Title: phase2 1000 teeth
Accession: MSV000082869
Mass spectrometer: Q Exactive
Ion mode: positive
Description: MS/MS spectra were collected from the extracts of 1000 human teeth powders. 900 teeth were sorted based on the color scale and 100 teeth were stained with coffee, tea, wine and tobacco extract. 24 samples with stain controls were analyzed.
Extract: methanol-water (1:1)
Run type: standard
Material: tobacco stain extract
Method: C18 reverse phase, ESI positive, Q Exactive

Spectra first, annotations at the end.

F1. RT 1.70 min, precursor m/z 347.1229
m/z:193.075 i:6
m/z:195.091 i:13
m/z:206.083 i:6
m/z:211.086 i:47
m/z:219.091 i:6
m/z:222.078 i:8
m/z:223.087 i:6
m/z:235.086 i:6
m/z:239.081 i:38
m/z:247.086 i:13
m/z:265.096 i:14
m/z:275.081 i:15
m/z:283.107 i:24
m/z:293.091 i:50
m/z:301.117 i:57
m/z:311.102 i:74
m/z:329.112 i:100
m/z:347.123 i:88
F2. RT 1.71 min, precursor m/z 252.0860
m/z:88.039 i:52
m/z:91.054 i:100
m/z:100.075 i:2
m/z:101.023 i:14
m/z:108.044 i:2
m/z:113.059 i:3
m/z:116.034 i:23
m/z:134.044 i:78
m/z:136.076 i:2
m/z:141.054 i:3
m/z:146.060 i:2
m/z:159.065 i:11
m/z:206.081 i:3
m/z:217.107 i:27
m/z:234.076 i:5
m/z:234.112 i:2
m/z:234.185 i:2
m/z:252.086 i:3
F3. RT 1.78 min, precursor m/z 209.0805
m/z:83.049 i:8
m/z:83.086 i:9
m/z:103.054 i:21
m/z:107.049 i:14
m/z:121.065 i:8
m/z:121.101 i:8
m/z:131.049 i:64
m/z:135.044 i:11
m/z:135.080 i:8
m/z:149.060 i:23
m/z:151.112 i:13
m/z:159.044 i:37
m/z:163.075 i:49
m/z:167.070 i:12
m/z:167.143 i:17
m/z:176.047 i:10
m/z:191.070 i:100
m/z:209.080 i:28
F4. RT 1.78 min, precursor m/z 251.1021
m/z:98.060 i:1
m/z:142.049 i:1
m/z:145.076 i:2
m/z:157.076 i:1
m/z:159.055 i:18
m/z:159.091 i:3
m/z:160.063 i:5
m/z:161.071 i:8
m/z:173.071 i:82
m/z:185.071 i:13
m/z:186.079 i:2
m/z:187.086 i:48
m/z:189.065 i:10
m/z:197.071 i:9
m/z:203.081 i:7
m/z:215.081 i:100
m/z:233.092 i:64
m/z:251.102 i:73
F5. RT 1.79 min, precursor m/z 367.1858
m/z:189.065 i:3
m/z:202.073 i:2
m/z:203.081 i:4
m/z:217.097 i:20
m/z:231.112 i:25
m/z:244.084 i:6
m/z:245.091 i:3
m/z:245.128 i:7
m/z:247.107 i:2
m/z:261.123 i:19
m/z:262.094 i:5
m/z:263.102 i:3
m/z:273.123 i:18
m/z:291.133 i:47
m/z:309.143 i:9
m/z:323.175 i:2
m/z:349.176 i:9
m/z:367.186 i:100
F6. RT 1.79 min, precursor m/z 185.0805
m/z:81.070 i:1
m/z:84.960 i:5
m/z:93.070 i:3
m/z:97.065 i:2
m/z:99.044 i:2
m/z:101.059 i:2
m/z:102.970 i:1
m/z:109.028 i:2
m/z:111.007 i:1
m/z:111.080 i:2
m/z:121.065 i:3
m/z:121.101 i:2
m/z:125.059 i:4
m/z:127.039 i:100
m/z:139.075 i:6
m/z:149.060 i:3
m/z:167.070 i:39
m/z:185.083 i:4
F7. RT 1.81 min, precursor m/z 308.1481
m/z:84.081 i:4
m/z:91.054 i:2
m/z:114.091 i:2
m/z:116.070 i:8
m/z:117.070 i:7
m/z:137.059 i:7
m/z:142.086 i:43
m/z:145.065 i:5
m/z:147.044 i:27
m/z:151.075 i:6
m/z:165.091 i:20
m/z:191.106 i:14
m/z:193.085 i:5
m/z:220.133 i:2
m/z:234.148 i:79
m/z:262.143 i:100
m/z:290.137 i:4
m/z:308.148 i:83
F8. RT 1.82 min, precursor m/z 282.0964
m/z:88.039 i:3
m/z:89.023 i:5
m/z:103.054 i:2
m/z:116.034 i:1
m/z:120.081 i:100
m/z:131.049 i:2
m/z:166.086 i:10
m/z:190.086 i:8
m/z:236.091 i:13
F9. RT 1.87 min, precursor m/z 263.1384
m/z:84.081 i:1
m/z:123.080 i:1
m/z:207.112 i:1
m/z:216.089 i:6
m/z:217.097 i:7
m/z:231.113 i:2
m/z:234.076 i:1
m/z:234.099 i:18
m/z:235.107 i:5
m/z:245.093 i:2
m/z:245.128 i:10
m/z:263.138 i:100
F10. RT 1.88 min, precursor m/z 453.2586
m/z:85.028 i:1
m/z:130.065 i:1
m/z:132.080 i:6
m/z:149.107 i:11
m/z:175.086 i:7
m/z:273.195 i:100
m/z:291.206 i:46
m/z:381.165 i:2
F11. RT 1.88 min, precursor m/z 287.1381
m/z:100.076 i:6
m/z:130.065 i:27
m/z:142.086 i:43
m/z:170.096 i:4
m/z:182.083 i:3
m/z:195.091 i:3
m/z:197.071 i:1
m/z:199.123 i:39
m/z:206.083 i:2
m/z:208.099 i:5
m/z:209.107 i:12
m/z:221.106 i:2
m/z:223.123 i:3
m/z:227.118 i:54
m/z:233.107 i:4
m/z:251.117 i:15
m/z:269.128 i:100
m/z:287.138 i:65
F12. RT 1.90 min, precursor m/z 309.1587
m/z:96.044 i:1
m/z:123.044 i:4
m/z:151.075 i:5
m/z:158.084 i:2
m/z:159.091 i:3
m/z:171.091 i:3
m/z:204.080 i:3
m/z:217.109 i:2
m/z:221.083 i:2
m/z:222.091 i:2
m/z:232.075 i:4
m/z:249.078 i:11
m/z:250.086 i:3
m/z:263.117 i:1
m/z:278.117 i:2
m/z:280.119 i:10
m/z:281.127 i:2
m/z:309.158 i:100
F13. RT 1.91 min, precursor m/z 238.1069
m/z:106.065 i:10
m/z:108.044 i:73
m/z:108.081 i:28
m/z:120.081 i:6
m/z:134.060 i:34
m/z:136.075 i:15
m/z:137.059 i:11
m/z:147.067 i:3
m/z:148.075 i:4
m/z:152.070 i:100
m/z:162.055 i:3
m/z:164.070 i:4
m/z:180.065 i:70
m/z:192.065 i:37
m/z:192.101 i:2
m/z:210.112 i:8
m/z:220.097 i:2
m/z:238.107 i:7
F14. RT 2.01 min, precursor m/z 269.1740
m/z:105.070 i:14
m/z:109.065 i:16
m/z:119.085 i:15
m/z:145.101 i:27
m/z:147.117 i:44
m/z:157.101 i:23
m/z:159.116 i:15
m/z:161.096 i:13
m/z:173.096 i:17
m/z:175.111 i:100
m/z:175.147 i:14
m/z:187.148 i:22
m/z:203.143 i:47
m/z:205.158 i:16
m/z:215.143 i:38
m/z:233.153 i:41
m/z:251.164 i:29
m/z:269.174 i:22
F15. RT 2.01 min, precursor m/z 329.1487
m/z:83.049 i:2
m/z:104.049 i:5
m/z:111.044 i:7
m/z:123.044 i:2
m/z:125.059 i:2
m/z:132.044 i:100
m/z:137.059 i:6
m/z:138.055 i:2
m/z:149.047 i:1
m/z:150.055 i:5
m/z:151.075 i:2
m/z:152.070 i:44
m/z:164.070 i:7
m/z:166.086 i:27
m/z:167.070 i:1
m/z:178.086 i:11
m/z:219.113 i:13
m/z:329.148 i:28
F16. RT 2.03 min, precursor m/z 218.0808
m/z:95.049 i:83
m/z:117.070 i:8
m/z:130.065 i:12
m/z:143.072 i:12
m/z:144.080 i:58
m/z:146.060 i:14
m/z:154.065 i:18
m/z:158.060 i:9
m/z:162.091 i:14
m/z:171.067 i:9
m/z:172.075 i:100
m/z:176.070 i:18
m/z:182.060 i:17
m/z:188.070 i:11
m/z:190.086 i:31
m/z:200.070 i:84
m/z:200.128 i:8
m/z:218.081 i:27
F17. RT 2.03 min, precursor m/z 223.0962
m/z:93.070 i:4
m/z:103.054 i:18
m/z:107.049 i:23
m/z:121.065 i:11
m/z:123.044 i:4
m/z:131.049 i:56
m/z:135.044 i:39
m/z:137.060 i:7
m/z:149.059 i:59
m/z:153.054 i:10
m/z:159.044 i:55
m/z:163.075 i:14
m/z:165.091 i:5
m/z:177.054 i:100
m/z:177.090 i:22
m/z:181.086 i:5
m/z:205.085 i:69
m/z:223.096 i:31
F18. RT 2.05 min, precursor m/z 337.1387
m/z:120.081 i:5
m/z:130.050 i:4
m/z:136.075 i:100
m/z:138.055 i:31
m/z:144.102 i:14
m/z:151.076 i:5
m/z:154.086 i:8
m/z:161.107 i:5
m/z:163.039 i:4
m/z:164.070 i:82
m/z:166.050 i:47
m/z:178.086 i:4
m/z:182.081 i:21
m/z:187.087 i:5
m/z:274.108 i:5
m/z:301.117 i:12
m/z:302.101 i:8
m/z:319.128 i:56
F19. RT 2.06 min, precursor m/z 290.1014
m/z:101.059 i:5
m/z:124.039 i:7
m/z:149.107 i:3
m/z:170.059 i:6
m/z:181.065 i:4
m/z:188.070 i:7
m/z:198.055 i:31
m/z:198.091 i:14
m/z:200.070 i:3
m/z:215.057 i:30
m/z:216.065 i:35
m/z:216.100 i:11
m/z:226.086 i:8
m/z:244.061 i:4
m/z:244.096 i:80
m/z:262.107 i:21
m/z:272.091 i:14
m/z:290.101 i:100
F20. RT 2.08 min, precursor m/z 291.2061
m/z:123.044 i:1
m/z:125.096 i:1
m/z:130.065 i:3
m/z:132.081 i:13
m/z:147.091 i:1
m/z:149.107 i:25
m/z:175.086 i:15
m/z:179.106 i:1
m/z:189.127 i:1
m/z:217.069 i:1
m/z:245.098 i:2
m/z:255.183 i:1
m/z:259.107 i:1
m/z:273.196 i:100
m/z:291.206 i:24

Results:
F1 (347.1229): Ion C17H19N2O6+, likely [M+H]+ of C17H18N2O6; structure open. Likely class: Harmala alkaloids.
Candidates for C17H18N2O6 [M+H]+, with the chance of each: O=C(O)c1cc2c([nH]c3ccccc32)c(C(O)CC(O)C(O)CO)n1 (in silico) (13%); O=C(O)C(O)CC(O)C(O)C(O)c1nccc2c1[nH]c1ccccc12 (in silico) (4%); not listed (83%)
F2 (252.0860): Neutral formula C12H13NO5 ([M+H]+); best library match Phenylacetylaspartic acid, SMILES O=C(O)CC(NC(=O)Cc1ccccc1)C(=O)O. Class: Organic acids and derivatives > Carboxylic acids and derivatives.
F3 (209.0805): Ion C11H13O4+, likely [M+H]+ of C11H12O4; structure open.
F4 (251.1021): Ion C12H15N2O4+, likely [M+H]+ of C12H14N2O4; structure open.
Candidates for C12H14N2O4 [M+H]+, with the chance of each: 2-(furan-2-yl)-5-(2S,3S,4-trihydroxybutyl)pyrazine, OCC(O)C(O)Cc1cnc(-c2ccco2)cn1 (18%); 2-(furan-2-yl)-6-(2S,3S,4-trihydroxybutyl)pyrazine, OCC(O)C(O)Cc1cncc(-c2ccco2)n1 (12%); OCC(O)C(O)C(O)c1cnc2ccccc2n1 (5%); not listed (65%)
F5 (367.1858): Tentative composition C18H27N2O6+.
F6 (185.0805): Ion C9H13O4+, likely [M+H]+ of C9H12O4; structure open.
F7 (308.1481): Ion C16H22NO5+, likely [M+H]+ of C16H21NO5; structure open.
F8 (282.0964): Ion C13H16NO6+, likely [M+H]+ of C13H15NO6; structure open. Likely class: Carboxylic acids and derivatives.
Candidates for C13H15NO6 [M+H]+, with the chance of each: O=C(CC(O)C(=O)O)NC(Cc1ccccc1)C(=O)O (in silico) (18%); O=C(O)CC(O)C(=O)NC(Cc1ccccc1)C(=O)O (in silico) (5%); not listed (77%)
F9 (263.1384): Ion C14H19N2O3+, likely [M+H]+ of C14H18N2O3; structure open.
Candidates for C14H18N2O3 [M+H]+, with the chance of each: CCOc1c(C)cc2[nH]c(CCC(=O)O)nc2c1C (10%); not listed (90%)
F10 (453.2586): Ion C23H37N2O7+, likely [M+H]+ of C23H36N2O7; structure open. Likely class: Fatty Acyls.
Candidates for C23H36N2O7 [M+H]+, with the chance of each: CC(CCCCCC(=O)N1CCCC1c1cccnc1)OC1OC(CO)C(O)C(O)C1O (in silico) (15%); CCCCCC(CC(=O)N1CCCC1c1cccnc1)OC1OC(CO)C(O)C(O)C1O (in silico) (5%); not listed (80%)
F11 (287.1381): Ion C16H19N2O3+, likely [M+H]+ of C16H18N2O3; structure open.
Candidates for C16H18N2O3 [M+H]+, with the chance of each: 2-[1-(2-indol-1-ylacetyl)pyrrolidin-2-yl]acetic acid, O=C(O)CC1CCCN1C(=O)Cn1ccc2ccccc21 (19%); O=C(O)CC1CCCN1CC(=O)c1c[nH]c2ccccc12 (in silico) (7%); not listed (74%)
F12 (309.1587): Ion C19H21N2O2+, likely [M+H]+ of C19H20N2O2; structure open.
F13 (238.1069): Ion C12H16NO4+, likely [M+H]+ of C12H15NO4; structure open.
F14 (269.1740): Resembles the [M+H]+ spectrum of Verrucarol (CC1=CC2OC3CC(O)C(C)(C2(CO)CC1)C31CO1, m/z 267.1591); the precursor differs by +H2. (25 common, 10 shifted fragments) Formula C15H24O4, [M+H]+. Suggests two more hydrogens (a reduced form). Treat the relationship as a lead only.
F15 (329.1487): Ion C18H21N2O4+, likely [M+H]+ of C18H20N2O4; structure open.
F16 (218.0808): Main product ions: 200.070 C12H10NO2+, 172.075 C11H10NO+. Ion formula C12H12NO3+; adduct and structure open.
F17 (223.0962): Ion formula C12H15O4+; adduct and structure open.
F18 (337.1387): Ion formula C16H21N2O6+; adduct and structure open.
F19 (290.1014): Ion C15H16NO5+, likely [M+H]+ of C15H15NO5; structure open.
F20 (291.2061): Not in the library, but it fragments like FA 14:0;O amide of nornicotine offset by -84.0939 = -C6H12. (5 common, 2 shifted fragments) Ion C17H27N2O2+, neutral C17H26N2O2. Suggests C6H12 fewer (shorter chain).
